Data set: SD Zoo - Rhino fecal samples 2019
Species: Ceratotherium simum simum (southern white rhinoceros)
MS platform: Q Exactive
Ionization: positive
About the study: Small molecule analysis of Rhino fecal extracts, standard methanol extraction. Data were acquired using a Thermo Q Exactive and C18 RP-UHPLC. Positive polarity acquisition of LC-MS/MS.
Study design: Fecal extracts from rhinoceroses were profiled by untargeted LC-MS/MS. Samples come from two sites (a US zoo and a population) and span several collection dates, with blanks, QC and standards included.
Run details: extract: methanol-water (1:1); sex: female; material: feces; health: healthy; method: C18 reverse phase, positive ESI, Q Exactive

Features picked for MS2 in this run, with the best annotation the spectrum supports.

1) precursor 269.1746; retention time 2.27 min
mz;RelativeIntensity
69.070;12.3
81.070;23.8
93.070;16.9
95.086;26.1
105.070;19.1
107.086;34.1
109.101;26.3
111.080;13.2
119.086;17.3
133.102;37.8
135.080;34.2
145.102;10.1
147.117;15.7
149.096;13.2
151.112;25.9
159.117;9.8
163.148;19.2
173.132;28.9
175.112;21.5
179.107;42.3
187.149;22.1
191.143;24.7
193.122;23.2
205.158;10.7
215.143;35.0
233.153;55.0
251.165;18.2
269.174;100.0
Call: Level 3: related to the [M+H-H2O]+ ion of Dihydroartemisinin, CC1CCC2C(C)C(O)OC3OC4(C)CCC1C32OO4, with +H2 (+2.0157 Da). Ion formula C15H25O4+. The scaffold is a hypothesis.
Peak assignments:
  269.174 C15H25O4+ precursor
  251.165 C15H23O3+
  233.153 C15H21O2+
  215.143 C15H19O+
  205.158 C14H21O+
  193.122 C12H17O2+
  191.143 C13H19O+
  187.149 C14H19+
  175.112 C12H15O+
  173.132 C13H17+
  163.148 C12H19+
  159.117 C12H15+
  151.112 C10H15O+
  149.096 C10H13O+
  147.117 C11H15+
  145.102 C11H13+
  135.080 C9H11O+
  133.102 C10H13+
  119.086 C9H11+
  111.080 C7H11O+
  109.101 C8H13+
  107.086 C8H11+
  105.070 C8H9+
  95.086 C7H11+
  93.070 C7H9+
  81.070 C6H9+
  69.070 C5H9+

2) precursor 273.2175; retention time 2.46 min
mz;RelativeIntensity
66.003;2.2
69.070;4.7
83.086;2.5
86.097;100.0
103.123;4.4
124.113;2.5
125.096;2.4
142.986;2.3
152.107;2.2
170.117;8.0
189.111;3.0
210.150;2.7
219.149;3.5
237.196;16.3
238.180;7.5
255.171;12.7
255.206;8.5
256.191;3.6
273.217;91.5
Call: C14H29N2O3+; most likely C14H28N2O3 as [M+H]+. No structure assigned. Estimated probability 0.97.
Peak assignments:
  273.217 C14H29N2O3+ precursor
  255.206 C14H27N2O2+
  238.180 C14H24NO2+
  237.196 C14H25N2O+
  170.117 C9H16NO2+
  103.123 C5H15N2+
  86.097 C5H12N+
  69.070 C5H9+
Possible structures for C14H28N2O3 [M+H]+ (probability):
  NCCCCCNC(=O)CCCCCCCC(=O)O (in silico), p=0.20
  not listed, p=0.80

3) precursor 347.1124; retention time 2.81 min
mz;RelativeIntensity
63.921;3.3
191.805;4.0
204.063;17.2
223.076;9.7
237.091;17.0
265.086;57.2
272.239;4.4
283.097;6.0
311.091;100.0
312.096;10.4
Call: C18H19O7+; most likely C18H18O7 as [M+H]+. No structure assigned. Estimated probability 0.91.
Peak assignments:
  311.091 C18H15O5+
  283.097 C17H15O4+
  265.086 C17H13O3+
  237.091 C16H13O2+
  223.076 C15H11O2+
Possible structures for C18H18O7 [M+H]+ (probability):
  Icacenone, O=C1CC2C(CC3OC(=O)C4C3C23COC4(O)C(O)C3)c2occc21, p=0.10
  O=C1OCC(C(O)c2ccc(O)c(O)c2)C1Cc1ccc(O)c(O)c1, p=0.06
  O=C(O)CCCC1=C(CCCC(=O)O)C(=O)c2c(O)cccc2C1=O, p=0.03
  not listed, p=0.81

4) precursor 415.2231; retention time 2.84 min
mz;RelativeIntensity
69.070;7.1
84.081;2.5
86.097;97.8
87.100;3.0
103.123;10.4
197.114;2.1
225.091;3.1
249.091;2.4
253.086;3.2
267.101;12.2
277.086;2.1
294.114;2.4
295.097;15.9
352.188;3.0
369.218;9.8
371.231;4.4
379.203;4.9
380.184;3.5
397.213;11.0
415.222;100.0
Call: Ion formula probably C23H31N2O5+. Estimated probability 0.87.
Peak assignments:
  415.222 C23H31N2O5+ precursor
  397.213 C23H29N2O4+
  379.203 C23H27N2O3+
  369.218 C22H29N2O3+
  267.101 C17H15O3+
  103.123 C5H15N2+
  86.097 C5H12N+
  69.070 C5H9+

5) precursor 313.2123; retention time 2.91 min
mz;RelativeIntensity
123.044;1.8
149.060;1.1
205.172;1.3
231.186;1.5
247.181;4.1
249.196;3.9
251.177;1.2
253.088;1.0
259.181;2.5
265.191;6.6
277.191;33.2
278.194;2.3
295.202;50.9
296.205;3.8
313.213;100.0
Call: C16H29N2O4+; most likely C16H28N2O4 as [M+H]+. No structure assigned. Estimated probability 0.98.
Peak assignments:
  313.213 C16H29N2O4+ precursor
  295.202 C16H27N2O3+
  277.191 C16H25N2O2+
  265.191 C15H25N2O2+
  259.181 C16H23N2O+
  249.196 C15H25N2O+
  247.181 C15H23N2O+
Possible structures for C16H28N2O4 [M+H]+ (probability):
  CCCCCCCCc1cn2c(n1)C(O)C(O)C(O)C2CO, p=0.18
  3-[3,5,6-tris(3-hydroxypropyl)pyrazin-2-yl]propan-1-ol, OCCCc1nc(CCCO)c(CCCO)nc1CCCO, p=0.08
  3-[3,5,6-tris(3-hydroxypropyl)pyridazin-4-yl]propan-1-ol, OCCCc1nnc(CCCO)c(CCCO)c1CCCO, p=0.04
  not listed, p=0.70

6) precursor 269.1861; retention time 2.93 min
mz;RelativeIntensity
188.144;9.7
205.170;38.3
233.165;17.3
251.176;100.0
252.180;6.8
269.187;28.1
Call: Composition C14H25N2O3+; not identified further. Estimated probability 0.96.
Peak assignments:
  269.187 C14H25N2O3+ precursor
  251.176 C14H23N2O2+
  233.165 C14H21N2O+
  205.170 C13H21N2+
  188.144 C13H18N+

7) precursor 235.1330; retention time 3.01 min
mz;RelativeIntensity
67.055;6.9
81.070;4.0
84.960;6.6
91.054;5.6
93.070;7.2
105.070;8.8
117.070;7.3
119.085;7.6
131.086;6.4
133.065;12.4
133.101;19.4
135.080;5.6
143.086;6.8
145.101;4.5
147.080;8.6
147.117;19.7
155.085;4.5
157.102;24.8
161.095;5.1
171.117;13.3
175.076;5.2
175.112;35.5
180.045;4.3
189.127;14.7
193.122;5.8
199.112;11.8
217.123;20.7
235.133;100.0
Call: Composition C14H19O3+; not identified further. Estimated probability 1.00.
Peak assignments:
  235.133 C14H19O3+ precursor
  217.123 C14H17O2+
  199.112 C14H15O+
  193.122 C12H17O2+
  189.127 C13H17O+
  175.112 C12H15O+
  175.076 C11H11O2+
  171.117 C13H15+
  157.102 C12H13+
  155.085 C12H11+
  147.117 C11H15+
  147.080 C10H11O+
  145.101 C11H13+
  143.086 C11H11+
  135.080 C9H11O+
  133.101 C10H13+
  133.065 C9H9O+
  131.086 C10H11+
  119.085 C9H11+
  117.070 C9H9+
  105.070 C8H9+
  93.070 C7H9+
  91.054 C7H7+
  81.070 C6H9+
  67.055 C5H7+

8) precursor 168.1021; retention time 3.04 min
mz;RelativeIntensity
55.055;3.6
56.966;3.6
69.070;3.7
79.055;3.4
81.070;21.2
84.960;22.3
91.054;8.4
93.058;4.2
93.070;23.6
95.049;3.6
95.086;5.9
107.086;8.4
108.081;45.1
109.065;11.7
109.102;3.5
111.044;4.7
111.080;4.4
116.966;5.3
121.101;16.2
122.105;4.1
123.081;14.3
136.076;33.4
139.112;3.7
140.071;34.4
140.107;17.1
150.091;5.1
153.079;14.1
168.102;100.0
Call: Composition C9H14NO2+; not identified further. Estimated probability 0.99.
Peak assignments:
  168.102 C9H14NO2+ precursor
  153.079 C8H11NO2+•
  150.091 C9H12NO+
  140.107 C8H14NO+
  140.071 C7H10NO2+
  136.076 C8H10NO+
  123.081 C8H11O+
  111.080 C7H11O+
  111.044 C6H7O2+
  109.102 C8H13+
  109.065 C7H9O+
  108.081 C7H10N+
  107.086 C8H11+
  95.086 C7H11+
  95.049 C6H7O+
  93.070 C7H9+
  91.054 C7H7+
  81.070 C6H9+
  79.055 C6H7+
  69.070 C5H9+
  55.055 C4H7+

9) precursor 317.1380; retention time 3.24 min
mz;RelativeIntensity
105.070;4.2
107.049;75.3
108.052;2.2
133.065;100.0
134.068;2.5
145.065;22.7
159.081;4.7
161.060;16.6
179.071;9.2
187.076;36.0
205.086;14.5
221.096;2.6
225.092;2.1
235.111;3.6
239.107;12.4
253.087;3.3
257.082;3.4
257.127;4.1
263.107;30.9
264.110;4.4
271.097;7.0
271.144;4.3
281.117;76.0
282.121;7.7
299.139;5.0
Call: C18H21O5+; most likely C18H20O5 as [M+H]+. No structure assigned. Estimated probability 0.97.
Peak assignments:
  281.117 C18H17O3+
  271.097 C16H15O4+
  263.107 C18H15O2+
  239.107 C16H15O2+
  205.086 C12H13O3+
  187.076 C12H11O2+
  179.071 C10H11O3+
  161.060 C10H9O2+
  159.081 C11H11O+
  145.065 C10H9O+
  133.065 C9H9O+
  107.049 C7H7O+
  105.070 C8H9+

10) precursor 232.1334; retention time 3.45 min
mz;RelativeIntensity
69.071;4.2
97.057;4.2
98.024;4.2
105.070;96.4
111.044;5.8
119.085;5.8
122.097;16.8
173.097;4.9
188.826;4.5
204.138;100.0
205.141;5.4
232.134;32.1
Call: Composition C14H18NO2+; not identified further. Estimated probability 1.00.
Peak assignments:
  232.134 C14H18NO2+ precursor
  204.138 C13H18NO+
  122.097 C8H12N+
  119.085 C9H11+
  111.044 C6H7O2+
  105.070 C8H9+
  98.024 C4H4NO2+
  69.071 C5H9+

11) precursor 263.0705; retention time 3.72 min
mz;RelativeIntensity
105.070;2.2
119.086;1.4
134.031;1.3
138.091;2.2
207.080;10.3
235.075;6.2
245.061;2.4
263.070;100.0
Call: Composition C17H11O3+; not identified further. Estimated probability 1.00.
Peak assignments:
  263.070 C17H11O3+ precursor
  245.061 C17H9O2+
  235.075 C16H11O2+
  207.080 C15H11O+

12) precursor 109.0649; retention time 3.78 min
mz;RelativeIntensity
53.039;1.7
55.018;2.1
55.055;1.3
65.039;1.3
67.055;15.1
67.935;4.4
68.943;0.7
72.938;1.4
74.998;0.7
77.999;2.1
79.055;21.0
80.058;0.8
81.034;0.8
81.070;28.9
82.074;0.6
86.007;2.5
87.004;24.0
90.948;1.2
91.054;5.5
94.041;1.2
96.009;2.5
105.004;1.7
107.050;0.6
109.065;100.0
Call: Composition C7H9O+; not identified further. Estimated probability 1.00.
Peak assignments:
  109.065 C7H9O+ precursor
  91.054 C7H7+
  81.070 C6H9+
  79.055 C6H7+
  67.055 C5H7+
  65.039 C5H5+
  55.055 C4H7+
  55.018 C3H3O+
  53.039 C4H5+

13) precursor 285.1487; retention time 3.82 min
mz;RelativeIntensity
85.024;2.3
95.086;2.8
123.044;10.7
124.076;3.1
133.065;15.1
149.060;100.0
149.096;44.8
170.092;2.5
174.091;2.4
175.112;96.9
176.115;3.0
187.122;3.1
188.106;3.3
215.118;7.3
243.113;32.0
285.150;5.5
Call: Composition C18H21O3+; not identified further. Estimated probability 1.00.
Peak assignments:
  285.150 C18H21O3+ precursor
  175.112 C12H15O+
  149.096 C10H13O+
  149.060 C9H9O2+
  133.065 C9H9O+
  123.044 C7H7O2+

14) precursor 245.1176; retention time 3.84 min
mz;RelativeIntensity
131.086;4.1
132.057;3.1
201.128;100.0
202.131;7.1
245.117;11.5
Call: Composition C15H17O3+; not identified further. Estimated probability 0.95.
Peak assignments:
  245.117 C15H17O3+ precursor
  201.128 C14H17O+
  131.086 C10H11+

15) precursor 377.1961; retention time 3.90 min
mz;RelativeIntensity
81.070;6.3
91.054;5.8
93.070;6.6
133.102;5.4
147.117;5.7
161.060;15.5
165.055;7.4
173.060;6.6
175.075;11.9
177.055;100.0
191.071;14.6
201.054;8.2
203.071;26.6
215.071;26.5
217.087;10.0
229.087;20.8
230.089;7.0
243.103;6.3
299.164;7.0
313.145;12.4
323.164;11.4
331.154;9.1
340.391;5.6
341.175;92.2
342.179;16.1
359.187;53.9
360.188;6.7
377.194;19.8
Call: C21H29O6+; most likely C21H28O6 as [M+H]+. No structure assigned. Estimated probability 0.92.
Peak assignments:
  377.194 C21H29O6+ precursor
  359.187 C21H27O5+
  341.175 C21H25O4+
  331.154 C19H23O5+
  323.164 C21H23O3+
  313.145 C19H21O4+
  299.164 C19H23O3+
  243.103 C15H15O3+
  229.087 C14H13O3+
  217.087 C13H13O3+
  215.071 C13H11O3+
  203.071 C12H11O3+
  201.054 C12H9O3+
  191.071 C11H11O3+
  177.055 C10H9O3+
  175.075 C11H11O2+
  173.060 C11H9O2+
  165.055 C9H9O3+
  161.060 C10H9O2+
  147.117 C11H15+
  133.102 C10H13+
  93.070 C7H9+
  91.054 C7H7+
  81.070 C6H9+

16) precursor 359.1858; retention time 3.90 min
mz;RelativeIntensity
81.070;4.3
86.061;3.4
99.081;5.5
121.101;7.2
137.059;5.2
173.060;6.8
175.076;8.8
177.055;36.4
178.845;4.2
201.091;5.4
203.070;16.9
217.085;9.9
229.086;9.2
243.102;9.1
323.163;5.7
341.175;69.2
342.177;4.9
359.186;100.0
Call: Composition C21H27O5+; not identified further. Estimated probability 1.00.
Peak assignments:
  359.186 C21H27O5+ precursor
  341.175 C21H25O4+
  243.102 C15H15O3+
  229.086 C14H13O3+
  203.070 C12H11O3+
  201.091 C13H13O2+
  177.055 C10H9O3+
  175.076 C11H11O2+
  173.060 C11H9O2+
  121.101 C9H13+
  99.081 C6H11O+
  81.070 C6H9+

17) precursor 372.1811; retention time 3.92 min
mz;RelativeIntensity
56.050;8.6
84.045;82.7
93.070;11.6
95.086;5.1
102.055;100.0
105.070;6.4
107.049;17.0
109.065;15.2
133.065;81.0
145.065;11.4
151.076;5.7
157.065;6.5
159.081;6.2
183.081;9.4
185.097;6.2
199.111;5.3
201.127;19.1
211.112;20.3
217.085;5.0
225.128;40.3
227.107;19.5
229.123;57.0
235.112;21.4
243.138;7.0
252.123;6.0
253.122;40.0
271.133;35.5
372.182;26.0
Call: Composition C21H26NO5+; not identified further. Estimated probability 0.93.
Peak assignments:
  372.182 C21H26NO5+ precursor
  271.133 C17H19O3+
  253.122 C17H17O2+
  252.123 C13H18NO4+
  243.138 C16H19O2+
  235.112 C17H15O+
  229.123 C15H17O2+
  227.107 C15H15O2+
  225.128 C16H17O+
  217.085 C13H13O3+
  211.112 C15H15O+
  201.127 C14H17O+
  199.111 C14H15O+
  185.097 C13H13O+
  183.081 C13H11O+
  159.081 C11H11O+
  157.065 C11H9O+
  151.076 C9H11O2+
  145.065 C10H9O+
  133.065 C9H9O+
  109.065 C7H9O+
  107.049 C7H7O+
  105.070 C8H9+
  102.055 C4H8NO2+
  95.086 C7H11+
  93.070 C7H9+
  84.045 C4H6NO+
  56.050 C3H6N+

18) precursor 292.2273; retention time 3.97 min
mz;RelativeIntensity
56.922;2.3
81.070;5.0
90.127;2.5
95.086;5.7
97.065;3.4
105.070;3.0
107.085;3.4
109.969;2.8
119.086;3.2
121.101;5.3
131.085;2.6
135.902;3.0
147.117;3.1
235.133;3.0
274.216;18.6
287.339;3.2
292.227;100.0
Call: Composition C18H30NO2+; not identified further. Estimated probability 0.99.
Peak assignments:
  292.227 C18H30NO2+ precursor
  274.216 C18H28NO+
  147.117 C11H15+
  131.085 C10H11+
  121.101 C9H13+
  119.086 C9H11+
  107.085 C8H11+
  105.070 C8H9+
  97.065 C6H9O+
  95.086 C7H11+
  81.070 C6H9+
Possible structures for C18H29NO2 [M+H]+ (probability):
  CC12CCC3C(CCC4NC(=O)CCC43C)C1CCC2O, p=0.08
  CN1C(=O)CCC2C3CCC4(C)C(O)CCC4C3CCC21, p=0.07
  CC12CCC3C(CCC4CNC(=O)CC43C)C1CCC2O, p=0.07
  CC12CCC3C(CCC4CC(=O)NCC43C)C1CCC2O, p=0.06
  not listed, p=0.72

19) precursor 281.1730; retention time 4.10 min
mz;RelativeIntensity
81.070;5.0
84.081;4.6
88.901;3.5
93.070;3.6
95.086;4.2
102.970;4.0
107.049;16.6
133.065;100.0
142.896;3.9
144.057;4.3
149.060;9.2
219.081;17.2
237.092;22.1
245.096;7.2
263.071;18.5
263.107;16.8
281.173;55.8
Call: No annotation.

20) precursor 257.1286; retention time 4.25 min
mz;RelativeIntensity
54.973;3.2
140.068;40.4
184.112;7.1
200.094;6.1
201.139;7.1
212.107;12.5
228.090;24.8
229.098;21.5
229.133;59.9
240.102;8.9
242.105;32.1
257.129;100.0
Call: Composition C15H17N2O2+; not identified further. Estimated probability 1.00.
Peak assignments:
  257.129 C15H17N2O2+ precursor
  242.105 C14H14N2O2+•
  240.102 C15H14NO2+
  229.133 C14H17N2O+
  229.098 C13H13N2O2+
  228.090 C13H12N2O2+•
  212.107 C14H14NO+
  201.139 C13H17N2+
  200.094 C12H12N2O+•
  184.112 C13H14N+

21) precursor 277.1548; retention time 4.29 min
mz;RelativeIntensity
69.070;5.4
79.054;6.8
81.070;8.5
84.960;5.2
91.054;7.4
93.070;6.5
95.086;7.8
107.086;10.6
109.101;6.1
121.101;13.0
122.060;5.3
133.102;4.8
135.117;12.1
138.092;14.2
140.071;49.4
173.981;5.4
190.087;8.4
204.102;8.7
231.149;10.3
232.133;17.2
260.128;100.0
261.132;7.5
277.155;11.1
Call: Composition C15H21N2O3+; not identified further. Estimated probability 0.99.
Peak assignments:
  277.155 C15H21N2O3+ precursor
  260.128 C15H18NO3+
  232.133 C14H18NO2+
  231.149 C14H19N2O+
  204.102 C12H14NO2+
  190.087 C11H12NO2+
  140.071 C7H10NO2+
  138.092 C8H12NO+
  135.117 C10H15+
  133.102 C10H13+
  122.060 C7H8NO+
  121.101 C9H13+
  109.101 C8H13+
  107.086 C8H11+
  95.086 C7H11+
  93.070 C7H9+
  91.054 C7H7+
  81.070 C6H9+
  79.054 C6H7+
  69.070 C5H9+

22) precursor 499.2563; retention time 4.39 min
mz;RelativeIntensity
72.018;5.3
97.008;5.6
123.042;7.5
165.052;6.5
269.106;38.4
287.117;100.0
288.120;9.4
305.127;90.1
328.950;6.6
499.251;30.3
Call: No annotation.
